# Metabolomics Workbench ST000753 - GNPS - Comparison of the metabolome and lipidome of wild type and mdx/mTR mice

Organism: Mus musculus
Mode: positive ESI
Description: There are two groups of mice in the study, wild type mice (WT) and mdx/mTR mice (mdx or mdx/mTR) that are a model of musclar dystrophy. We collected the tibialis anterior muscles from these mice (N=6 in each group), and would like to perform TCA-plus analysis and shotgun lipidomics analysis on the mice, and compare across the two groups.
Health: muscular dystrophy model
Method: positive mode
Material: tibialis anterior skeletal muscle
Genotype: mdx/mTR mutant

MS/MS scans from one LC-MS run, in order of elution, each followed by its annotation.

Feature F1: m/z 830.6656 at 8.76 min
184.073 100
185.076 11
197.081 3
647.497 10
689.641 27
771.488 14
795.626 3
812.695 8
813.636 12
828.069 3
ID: The ion is C47H93NO8P+. Confidence 0.97.
Peaks:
- 813.636 C47H90O8P+
- 689.641 C45H85O4+
- 184.073 C5H15NO4P+

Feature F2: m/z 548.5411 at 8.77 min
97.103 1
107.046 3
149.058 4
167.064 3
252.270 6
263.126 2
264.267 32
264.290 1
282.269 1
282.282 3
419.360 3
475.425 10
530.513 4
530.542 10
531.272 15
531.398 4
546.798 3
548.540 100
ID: Cer 18:1;O2/18:0, C36H71NO3, [M+H-H2O]+; ceramide by its class-specific fragments.
Peaks:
- 548.540 precursor
- 252.270 C17H34N+

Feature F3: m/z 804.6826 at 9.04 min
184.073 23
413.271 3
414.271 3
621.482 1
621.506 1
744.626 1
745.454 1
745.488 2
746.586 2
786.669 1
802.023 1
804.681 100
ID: Level 3: PC O-38:0 | C46H94NO7P | [M+H]+.
Peaks:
- 804.681 precursor
- 184.073 C5H15NO4P+

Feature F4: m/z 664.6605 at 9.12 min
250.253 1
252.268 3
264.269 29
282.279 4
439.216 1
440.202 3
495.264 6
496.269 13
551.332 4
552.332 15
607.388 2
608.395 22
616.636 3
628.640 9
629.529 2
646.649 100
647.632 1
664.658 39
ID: Ion C43H86NO3+, likely [M+H]+ of C43H85NO3; structure open. Confidence 0.98.
Peaks:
- 664.658 precursor
- 646.649 C43H84NO2+
- 628.640 C43H82NO+
- 282.279 C18H36NO+
- 264.269 C18H34N+

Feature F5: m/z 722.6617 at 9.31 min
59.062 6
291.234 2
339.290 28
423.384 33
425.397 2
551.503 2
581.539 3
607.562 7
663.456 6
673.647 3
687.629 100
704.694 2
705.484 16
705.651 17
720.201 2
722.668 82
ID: DG 18:1_24:1, C45H84O5, [M+NH4]+; diacylglycerol by its class-specific fragments. Double-bond positions are not determined.
Peaks:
- 722.668 precursor
- 687.629 C45H83O4+
- 423.384 C27H51O3+
- 339.290 C21H39O3+

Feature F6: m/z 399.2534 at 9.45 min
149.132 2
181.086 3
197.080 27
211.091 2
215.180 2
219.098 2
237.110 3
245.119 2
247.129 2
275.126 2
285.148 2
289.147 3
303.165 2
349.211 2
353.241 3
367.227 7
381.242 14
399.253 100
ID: The ion is C25H35O4+. Confidence 0.98.
Peaks:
- 399.253 precursor
- 381.242 C25H33O3+
- 367.227 C24H31O3+
- 285.148 C18H21O3+
- 215.180 C16H23+
- 197.080 C10H13O4+
- 181.086 C10H13O3+
- 149.132 C11H17+

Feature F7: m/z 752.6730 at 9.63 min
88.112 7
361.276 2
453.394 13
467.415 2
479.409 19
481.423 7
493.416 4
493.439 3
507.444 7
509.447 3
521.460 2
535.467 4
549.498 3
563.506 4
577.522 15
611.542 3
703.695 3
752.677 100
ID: The ion is C46H90NO6+. Confidence 1.00.
Peaks:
- 752.677 precursor
- 577.522 C37H69O4+
- 563.506 C36H67O4+
- 507.444 C32H59O4+
- 493.416 C30H55NO4+•
- 481.423 C30H57O4+
- 479.409 C30H55O4+
- 453.394 C28H53O4+
- 361.276 C23H37O3+

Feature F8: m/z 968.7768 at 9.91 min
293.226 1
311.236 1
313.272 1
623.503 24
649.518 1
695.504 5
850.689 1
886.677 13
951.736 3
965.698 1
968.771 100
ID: Ion C63H102NO6+, likely [M+NH4]+ of C63H98O6; structure open. Likely class: Glycerolipids. Confidence 0.99.
Peaks:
- 968.771 precursor
- 695.504 C47H67O4+
- 649.518 C43H69O4+
- 623.503 C41H67O4+
- 311.236 C22H31O+

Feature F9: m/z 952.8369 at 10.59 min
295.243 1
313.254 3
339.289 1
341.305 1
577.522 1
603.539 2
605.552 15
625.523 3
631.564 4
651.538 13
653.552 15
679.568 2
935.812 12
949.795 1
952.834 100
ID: Lipid: TG 58:6 (C61H106O6, [M+NH4]+).
Peaks:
- 952.834 precursor
- 935.812 C61H107O6+
- 679.568 C45H75O4+
- 653.552 C43H73O4+
- 651.538 C43H71O4+
- 631.564 C41H75O4+
- 625.523 C41H69O4+
- 605.552 C39H73O4+
- 603.539 C42H69NO+•
- 341.305 C21H41O3+
- 339.289 C21H39O3+
- 313.254 C22H33O+
- 295.243 C22H31+

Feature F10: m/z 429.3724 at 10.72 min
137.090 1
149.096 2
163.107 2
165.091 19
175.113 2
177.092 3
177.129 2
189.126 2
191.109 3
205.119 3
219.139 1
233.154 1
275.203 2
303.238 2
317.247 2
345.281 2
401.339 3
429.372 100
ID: The ion is C29H49O2+. Confidence 0.99.
Peaks:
- 429.372 precursor
- 345.281 C23H37O2+
- 317.247 C21H33O2+
- 233.154 C15H21O2+
- 219.139 C14H19O2+
- 189.126 C13H17O+
- 177.092 C11H13O2+
- 175.113 C12H15O+
- 165.091 C10H13O2+
- 149.096 C10H13O+

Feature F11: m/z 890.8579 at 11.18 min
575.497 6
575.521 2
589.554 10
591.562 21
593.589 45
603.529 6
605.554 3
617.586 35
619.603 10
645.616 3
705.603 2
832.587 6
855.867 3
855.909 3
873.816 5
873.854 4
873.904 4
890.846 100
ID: The ion is C57H112NO5+. Likely class: Glycerolipids. Confidence 0.99.
Peaks:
- 890.846 precursor
- 645.616 C43H81O3+
- 619.603 C41H79O3+
- 617.586 C41H77O3+
- 605.554 C39H73O4+
- 593.589 C39H77O3+
- 589.554 C39H73O3+
